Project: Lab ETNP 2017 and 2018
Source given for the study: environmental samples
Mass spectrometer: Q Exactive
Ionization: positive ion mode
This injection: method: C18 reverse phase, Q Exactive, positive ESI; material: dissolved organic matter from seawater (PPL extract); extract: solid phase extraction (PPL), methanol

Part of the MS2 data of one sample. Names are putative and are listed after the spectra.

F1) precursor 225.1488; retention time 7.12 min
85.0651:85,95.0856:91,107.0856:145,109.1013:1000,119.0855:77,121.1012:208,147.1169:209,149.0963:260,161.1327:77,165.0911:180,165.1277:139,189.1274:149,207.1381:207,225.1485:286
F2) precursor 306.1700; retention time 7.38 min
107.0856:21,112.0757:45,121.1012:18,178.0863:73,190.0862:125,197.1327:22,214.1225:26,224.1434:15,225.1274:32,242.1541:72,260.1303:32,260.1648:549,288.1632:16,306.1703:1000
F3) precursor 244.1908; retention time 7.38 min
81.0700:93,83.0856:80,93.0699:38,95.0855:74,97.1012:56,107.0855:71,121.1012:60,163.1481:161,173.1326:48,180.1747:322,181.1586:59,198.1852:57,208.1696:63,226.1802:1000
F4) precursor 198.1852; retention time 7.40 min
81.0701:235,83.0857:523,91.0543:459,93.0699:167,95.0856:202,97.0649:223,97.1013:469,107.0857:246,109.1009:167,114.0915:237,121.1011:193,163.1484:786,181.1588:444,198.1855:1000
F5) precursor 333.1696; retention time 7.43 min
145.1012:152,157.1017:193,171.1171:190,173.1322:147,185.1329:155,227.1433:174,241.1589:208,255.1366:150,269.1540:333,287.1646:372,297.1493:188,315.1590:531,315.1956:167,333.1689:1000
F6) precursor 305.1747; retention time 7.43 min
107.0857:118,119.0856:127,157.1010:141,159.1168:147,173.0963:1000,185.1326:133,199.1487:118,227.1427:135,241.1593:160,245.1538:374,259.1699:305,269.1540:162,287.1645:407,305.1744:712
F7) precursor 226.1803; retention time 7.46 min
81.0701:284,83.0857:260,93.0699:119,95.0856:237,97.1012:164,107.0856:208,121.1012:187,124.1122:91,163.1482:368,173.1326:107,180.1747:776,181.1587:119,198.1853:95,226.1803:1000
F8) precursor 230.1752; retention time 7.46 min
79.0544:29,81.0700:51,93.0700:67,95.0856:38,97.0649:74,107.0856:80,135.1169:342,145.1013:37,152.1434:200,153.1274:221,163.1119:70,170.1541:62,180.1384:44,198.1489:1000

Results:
F1 (225.1488): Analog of 7-methylidene-10-oxo-4-propan-2-ylundec-5-enoic acid (C=C(C=CC(CCC(=O)O)C(C)C)CCC(C)=O); mass difference -28.0313, -C2H4. Likely C13H20O3, observed as [M+H]+. The formula is firmer than the structure.
Fragment ions: m/z 85.0651 C5H9O+ | m/z 95.0856 C7H11+ | m/z 107.0856 C8H11+ | m/z 109.1013 C8H13+ | m/z 119.0855 C9H11+ | m/z 121.1012 C9H13+ | m/z 147.1169 C11H15+ loss of C2H6O3 | m/z 149.0963 C10H13O+ loss of C3H8O2 | m/z 161.1327 C12H17+ loss of CH2O2 + H2O | m/z 165.0911 C10H13O2+ loss of C3H8O | m/z 165.1277 C11H17O+ loss of C2H4O2 | m/z 189.1274 C13H17O+ loss of 2 H2O | m/z 207.1381 C13H19O2+ loss of H2O | m/z 225.1485 C13H21O3+ precursor
F2 (306.1700): Ion formula C17H24NO4+; adduct and structure open.
Fragment ions: m/z 112.0757 C6H10NO+ | m/z 178.0863 C10H12NO2+ | m/z 190.0862 C11H12NO2+ | m/z 214.1225 C14H16NO+ loss of C3H8O3 | m/z 225.1274 C16H17O+ loss of CH7NO3 | m/z 242.1541 C16H20NO+ loss of CH2O2 + H2O | m/z 260.1648 C16H22NO2+ loss of CH2O2 | m/z 306.1703 C17H24NO4+ precursor
F3 (244.1908): Ion C13H26NO3+, likely [M+H]+ of C13H25NO3; structure open. Likely class: Fatty Acyls.
Fragment ions: m/z 81.0700 C6H9+ | m/z 83.0856 C6H11+ | m/z 95.0855 C7H11+ | m/z 97.1012 C7H13+ | m/z 107.0855 C8H11+ | m/z 121.1012 C9H13+ | m/z 163.1481 C12H19+ loss of CH7NO3 | m/z 173.1326 C13H17+ loss of H9NO3 | m/z 180.1747 C12H22N+ loss of CH2O2 + H2O | m/z 181.1586 C12H21O+ loss of CH5NO2 | m/z 198.1852 C12H24NO+ loss of CH2O2 | m/z 208.1696 C13H22NO+ loss of 2 H2O | m/z 226.1802 C13H24NO2+ loss of H2O
Ranked candidates for C13H25NO3 [M+H]+: 13-amino-13-oxotridecanoic acid, NC(=O)CCCCCCCCCCCC(=O)O (in silico): 21% | other: 79%
F4 (198.1852): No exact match. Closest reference: 3-hydroxylauric acid, CCCCCCCCCC(O)CC(=O)O ([M+H-H2O]+ 199.1693), shifted by -0.9840 (+HN -O). That gives C12H24NO+. Probably O replaced by NH (such as acid to amide); the site is not known. The formula is firmer than the structure.
Fragment ions: m/z 81.0701 C6H9+ | m/z 83.0857 C6H11+ | m/z 93.0699 C7H9+ | m/z 95.0856 C7H11+ | m/z 97.0649 C6H9O+ | m/z 97.1013 C7H13+ | m/z 107.0857 C8H11+ loss of C4H13NO | m/z 109.1009 C8H13+ loss of C4H11NO | m/z 114.0915 C6H12NO+ loss of C6H12 | m/z 121.1011 C9H13+ loss of C3H11NO | m/z 163.1484 C12H19+ loss of H2O + NH3 | m/z 181.1588 C12H21O+ loss of NH3 | m/z 198.1855 C12H24NO+ precursor
F5 (333.1696): Ion formula C19H25O5+; adduct and structure open.
Fragment ions: m/z 145.1012 C11H13+ | m/z 157.1017 C12H13+ | m/z 171.1171 C13H15+ | m/z 173.1322 C13H17+ | m/z 185.1329 C14H17+ | m/z 227.1433 C16H19O+ | m/z 241.1589 C17H21O+ loss of C2H4O4 | m/z 269.1540 C18H21O2+ loss of CH2O2 + H2O | m/z 287.1646 C18H23O3+ loss of CH2O2 | m/z 297.1493 C19H21O3+ loss of 2 H2O | m/z 315.1590 C19H23O4+ loss of H2O | m/z 333.1689 C19H25O5+ precursor
F6 (305.1747): Ion formula C18H25O4+; adduct and structure open.
Fragment ions: m/z 107.0857 C8H11+ | m/z 119.0856 C9H11+ | m/z 157.1010 C12H13+ | m/z 159.1168 C12H15+ | m/z 173.0963 C12H13O+ | m/z 185.1326 C14H17+ | m/z 199.1487 C15H19+ | m/z 227.1427 C16H19O+ loss of C2H6O3 | m/z 241.1593 C17H21O+ loss of CH2O2 + H2O | m/z 245.1538 C16H21O2+ loss of C2H4O2 | m/z 259.1699 C17H23O2+ loss of CH2O2 | m/z 269.1540 C18H21O2+ loss of 2 H2O | m/z 287.1645 C18H23O3+ loss of H2O | m/z 305.1744 C18H25O4+ precursor
F7 (226.1803): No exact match. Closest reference: Brassylic acid, O=C(O)CCCCCCCCCCCC(=O)O ([M+H-H2O]+ 227.1642), shifted by -0.9840 (+HN -O). That gives C13H24NO2+. Most simply O replaced by NH (such as acid to amide), position undetermined. The scaffold is a hypothesis.
Fragment ions: m/z 81.0701 C6H9+ | m/z 83.0857 C6H11+ | m/z 93.0699 C7H9+ | m/z 95.0856 C7H11+ | m/z 97.1012 C7H13+ | m/z 107.0856 C8H11+ | m/z 121.1012 C9H13+ | m/z 124.1122 C8H14N+ | m/z 163.1482 C12H19+ loss of CH5NO2 | m/z 173.1326 C13H17+ loss of 2 H2O + NH3 | m/z 180.1747 C12H22N+ loss of CH2O2 | m/z 181.1587 C12H21O+ loss of CH3NO | m/z 226.1803 C13H24NO2+ precursor
F8 (230.1752): Ion C12H24NO3+, likely [M+H]+ of C12H23NO3; structure open. Likely class: Fatty Acyls.
Fragment ions: m/z 81.0700 C6H9+ | m/z 93.0700 C7H9+ | m/z 97.0649 C6H9O+ | m/z 107.0856 C8H11+ | m/z 135.1169 C10H15+ loss of C2H9NO3 | m/z 152.1434 C10H18N+ loss of C2H6O3 | m/z 153.1274 C10H17O+ loss of C2H7NO2 | m/z 163.1119 C11H15O+ loss of CH9NO2 | m/z 170.1541 C10H20NO+ loss of C2H4O2 | m/z 180.1384 C11H18NO+ loss of CH6O2 | m/z 198.1489 C11H20NO2+ loss of CH4O
